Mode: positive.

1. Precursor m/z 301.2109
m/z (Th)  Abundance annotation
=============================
70.0654   91
84.0809   546       C5H10N+
116.0704  99
130.0862  294       C6H12NO2+
196.1695  674       C12H22NO+
241.1909  191       C13H25N2O2+ loss of C2H4O2
259.2010  135       C13H27N2O3+ loss of C2H2O
269.1967  77
283.2123  124
301.2115  999       C15H29N2O4+ precursor
What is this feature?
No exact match. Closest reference: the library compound, CCC=CCCCNCCCCC(NC(C)=O)C(=O)O ([M+H]+ 285.2173), shifted by +15.9949 (+O). So [M+H]+ of C15H28N2O4. The scaffold is a hypothesis. Elutes at 146 s.

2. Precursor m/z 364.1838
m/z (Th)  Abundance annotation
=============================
70.0655   139       C4H8N+
72.0810   74        C4H10N+
84.0808   216       C5H10N+
86.0965   132       C5H12N+
114.0549  138       C5H8NO2+
195.0736  633       C7H12N2NaO3+
237.1208  300       C10H18N2NaO3+
251.1001  849       C10H16N2NaO4+
334.1729  481       C15H25N3NaO4+ loss of CH2O
364.1821  999       C16H27N3NaO5+ precursor
Which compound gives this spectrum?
C16H27N3NaO5+; most likely C16H27N3O5 as [M+Na]+. No structure assigned. This ion alone may not settle the call. Estimated probability 0.91. Elutes at 153 s.

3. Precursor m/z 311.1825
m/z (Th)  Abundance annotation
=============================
84.0808   39        C5H10N+
87.0443   27        C4H7O2+
110.0713  27        C5H8N3+
130.0865  27        C6H12NO2+
134.0964  126       C9H12N+
197.1279  59        C10H17N2O2+
263.1614  91        C12H19N6O+ loss of CH4O2
293.1125  26
293.1710  172       C13H21N6O2+ loss of H2O
311.1829  999       C13H23N6O3+ precursor
What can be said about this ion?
Formula C13H22N6O3 ([M+H]+), rings plus double bonds: 6. No structure assigned. Elutes at 155 s.

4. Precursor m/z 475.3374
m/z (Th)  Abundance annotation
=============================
70.0654   168       C4H8N+
84.0809   999       C5H10N+
128.0705  128       C6H10NO2+
130.0862  867       C6H12NO2+
139.1116  191       C9H15O+
147.1128  393       C6H15N2O2+
151.1118  190       C10H15O+
196.1692  143       C12H22NO+
259.2018  322       C13H27N2O3+
293.2111  953
Identity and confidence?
Formula C24H46N2O7 ([M+H]+), rings plus double bonds: 3. No structure assigned. Elutes at 198 s.

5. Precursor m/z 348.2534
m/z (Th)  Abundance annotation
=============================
81.0697   54        C6H9+
84.0807   23
93.0697   27        C7H9+
95.0853   49        C7H11+
107.0855  27        C8H11+
109.0650  23        C7H9O+
109.1008  23        C8H13+
228.0476  27
330.2083  25
348.2530  999       C21H34NO3+ precursor
Identity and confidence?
Ion formula C21H34NO3+; adduct and structure open. Estimated probability 1.00. Elutes at 263 s.

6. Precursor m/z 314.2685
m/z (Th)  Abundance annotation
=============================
60.0448   999       C2H6NO+
67.0547   112       C5H7+
81.0700   137       C6H9+
93.0700   87        C7H9+
95.0855   133       C7H11+
114.1277  231
121.1013  85        C9H13+
133.1014  79
296.2594  78        C18H34NO2+ loss of H2O
314.2686  330       C18H36NO3+ precursor
Which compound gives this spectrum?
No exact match. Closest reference: 3-hydroxyhexadecanoyl glycine, CCCCCCCCCCCCCC(O)CC(=O)NCC(=O)O ([M+H]+ 330.2639), shifted by -15.9949 (-O). Likely C18H35NO3, observed as [M+H]+. The scaffold is a hypothesis. Elutes at 268 s.

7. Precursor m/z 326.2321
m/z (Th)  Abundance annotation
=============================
81.0701   228       C6H9+
86.0965   999       C5H12N+
95.0855   252       C7H11+
109.1013  239       C8H13+
132.1019  739       C6H14NO2+
135.1167  299       C10H15+
147.1168  315       C11H15+
159.1166  241       C12H15+
161.1326  290       C12H17+
309.2571  263
What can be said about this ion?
Ion formula C18H32NO4+; adduct and structure open. Estimated probability 1.00. Elutes at 271 s.
Chance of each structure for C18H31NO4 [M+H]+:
- N-<9,10-dihydrojasmonoyl>-(S)-isoleucine, CCCCCC1C(=O)CCC1CC(=O)NC(C(=O)O)C(C)CC (21%)
- none of these (79%)

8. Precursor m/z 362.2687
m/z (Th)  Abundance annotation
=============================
67.0546   32        C5H7+
72.0812   135       C4H10N+
81.0702   69        C6H9+
95.0855   70        C7H11+
107.0853  37        C8H11+
109.1011  29        C8H13+
119.0853  36        C9H11+
211.0930  35
344.2578  78        C22H34NO2+ loss of H2O
362.2682  999       C22H36NO3+ precursor
Best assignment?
Ion formula C22H36NO3+; adduct and structure open. Estimated probability 0.98. Elutes at 279 s.

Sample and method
Species: Mus musculus
MS platform: Q Exactive
Preparation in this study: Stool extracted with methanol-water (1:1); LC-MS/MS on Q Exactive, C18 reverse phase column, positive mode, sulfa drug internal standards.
Sleep: ad libitum
Extract: methanol-water (1:1)
Time: post stress
Method: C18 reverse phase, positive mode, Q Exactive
Latitude and longitude as deposited: 42.06 N, 87.67 W
Material: stool
Strain: C57BL/6N
Treatment: BBS (control)
Title: ONR Primary - Stool
Keywords: sleep, GNPS, ONR, Stool, Metabolomics
Repository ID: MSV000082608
